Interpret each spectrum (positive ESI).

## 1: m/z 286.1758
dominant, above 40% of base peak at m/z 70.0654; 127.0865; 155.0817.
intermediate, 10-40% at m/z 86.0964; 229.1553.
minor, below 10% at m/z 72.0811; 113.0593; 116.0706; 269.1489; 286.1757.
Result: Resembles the [M+H]+ spectrum of diprotin A (CCC(C)C(N)C(=O)N1CCCC1C(=O)NC(C(=O)O)C(C)CC, m/z 342.2387); the precursor differs by -C4H8. Formula C13H23N3O4, [M+H]+. The formula is firmer than the structure. tR 0.9 min.
Peak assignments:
70.0654 C4H8N+
72.0811 C4H10N+
86.0964 C5H12N+
116.0706 C5H10NO2+
127.0865 C6H11N2O+
155.0817 C7H11N2O2+
229.1553 C11H21N2O3+ (loss of C2H3NO)
286.1757 C13H24N3O4+ precursor

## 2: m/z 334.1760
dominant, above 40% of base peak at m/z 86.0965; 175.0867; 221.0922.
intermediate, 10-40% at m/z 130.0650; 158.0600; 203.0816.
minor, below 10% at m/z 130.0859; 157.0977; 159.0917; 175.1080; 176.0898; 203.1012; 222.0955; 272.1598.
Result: Ion C17H24N3O4+, likely [M+H]+ of C17H23N3O4; structure open. Likely class: Carboxylic acids and derivatives. Estimated probability 0.97. tR 1.0 min.
Ranked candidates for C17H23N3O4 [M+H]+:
CC(C)CC(N)C(=O)NC(CC1C(=O)Nc2ccccc21)C(=O)O (in silico) 11%
not listed 89%
Peak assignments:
86.0965 C5H12N+
130.0650 C9H8N+
158.0600 C10H8NO+
159.0917 C10H11N2+
175.0867 C10H11N2O+
175.1080 C7H15N2O3+
203.0816 C11H11N2O2+
221.0922 C11H13N2O3+

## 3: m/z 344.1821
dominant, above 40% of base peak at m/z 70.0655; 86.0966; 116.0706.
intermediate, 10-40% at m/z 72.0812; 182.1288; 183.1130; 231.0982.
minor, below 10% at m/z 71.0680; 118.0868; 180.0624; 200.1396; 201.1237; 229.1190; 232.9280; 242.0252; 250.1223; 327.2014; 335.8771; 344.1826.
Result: Ion C15H26N3O6+, likely [M+H]+ of C15H25N3O6; structure open. Likely class: Polypeptides. Estimated probability 0.96. tR 0.7 min.
Ranked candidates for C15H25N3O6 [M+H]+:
Ile-Asp-Pro, CCC(C)C(N)C(=O)NC(CC(=O)O)C(=O)N1CCCC1C(=O)O 49%
Leu-Asp-Pro, CC(C)CC(N)C(=O)NC(CC(=O)O)C(=O)N1CCCC1C(=O)O 11%
not listed 40%
Peak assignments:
70.0655 C4H8N+
72.0812 C4H10N+
86.0966 C5H12N+
116.0706 C5H10NO2+
118.0868 C5H12NO2+
182.1288 C9H16N3O+
183.1130 C9H15N2O2+
201.1237 C9H17N2O3+
229.1190 C10H17N2O4+
231.0982 C9H15N2O5+
344.1826 C15H26N3O6+ precursor

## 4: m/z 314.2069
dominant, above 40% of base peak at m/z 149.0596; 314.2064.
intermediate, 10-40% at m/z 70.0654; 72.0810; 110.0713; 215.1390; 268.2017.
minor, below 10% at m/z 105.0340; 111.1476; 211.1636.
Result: Best ion formula, uncertain: C15H28N3O4+. Estimated probability 0.57. tR 1.0 min.
Peak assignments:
70.0654 C4H8N+
72.0810 C4H10N+
105.0340 C7H5O+
110.0713 C5H8N3+
149.0596 C9H9O2+
215.1390 C10H19N2O3+ (loss of C5H9NO)
268.2017 C14H26N3O2+ (loss of CH2O2)
314.2064 C15H28N3O4+ precursor

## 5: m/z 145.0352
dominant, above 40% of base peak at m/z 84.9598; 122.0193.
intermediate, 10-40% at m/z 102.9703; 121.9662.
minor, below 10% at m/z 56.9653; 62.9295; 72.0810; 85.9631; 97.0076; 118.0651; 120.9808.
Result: Not annotated. tR 0.9 min.

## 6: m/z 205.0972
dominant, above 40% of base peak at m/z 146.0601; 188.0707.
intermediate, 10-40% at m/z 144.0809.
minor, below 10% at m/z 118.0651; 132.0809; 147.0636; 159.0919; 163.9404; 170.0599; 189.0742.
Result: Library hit: Tryptophan; C11H12N2O2; [M+H]+; NC(Cc1c[nH]c2ccccc12)C(=O)O. The spectrum does not separate it from O=C(O)CNCc1c[nH]c2ccccc12. Compound class: Organoheterocyclic compounds > Indoles and derivatives. tR 0.8 min.
Peak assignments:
118.0651 C8H8N+ (loss of C3H5NO2)
132.0809 C9H10N+ (loss of C2H3NO2)
144.0809 C10H10N+ (loss of CH3NO2)
146.0601 C9H8NO+ (loss of C2H5NO)
159.0919 C10H11N2+ (loss of CH2O2)
170.0599 C11H8NO+ (loss of H2O + NH3)
188.0707 C11H10NO2+ (loss of NH3)

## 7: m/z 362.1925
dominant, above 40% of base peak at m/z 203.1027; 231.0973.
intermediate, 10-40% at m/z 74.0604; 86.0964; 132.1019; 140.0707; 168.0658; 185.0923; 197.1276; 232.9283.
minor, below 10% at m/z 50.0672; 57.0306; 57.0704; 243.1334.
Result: Ion C15H28N3O7+, likely [M+H]+ of C15H27N3O7; structure open. Estimated probability 0.98. tR 0.9 min.
Ranked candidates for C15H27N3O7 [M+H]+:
Thr-Glu-Leu, CC(C)CC(NC(=O)C(CCC(=O)O)NC(=O)C(N)C(C)O)C(=O)O 7%
Thr-Glu-Ile, CCC(C)C(NC(=O)C(CCC(=O)O)NC(=O)C(N)C(C)O)C(=O)O 4%
not listed 89%
Peak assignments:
57.0704 C4H9+
74.0604 C3H8NO+
86.0964 C5H12N+
132.1019 C6H14NO2+
140.0707 C7H10NO2+
168.0658 C8H10NO3+
185.0923 C8H13N2O3+
197.1276 C10H17N2O2+
203.1027 C8H15N2O4+
231.0973 C9H15N2O5+
243.1334 C11H19N2O4+

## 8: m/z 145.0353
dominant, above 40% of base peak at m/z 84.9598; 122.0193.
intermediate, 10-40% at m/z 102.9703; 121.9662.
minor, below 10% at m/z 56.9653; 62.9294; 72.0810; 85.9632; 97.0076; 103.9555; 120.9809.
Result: No annotation. tR 1.1 min.

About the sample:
Organism: Mus musculus
Instrument: Q Exactive
Preparation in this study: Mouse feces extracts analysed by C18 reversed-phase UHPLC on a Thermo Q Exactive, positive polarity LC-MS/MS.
Genotype: Fpr1 knockout
Medium: high-fat diet
Material: feces
Data set: SEED - Fpr1
Repository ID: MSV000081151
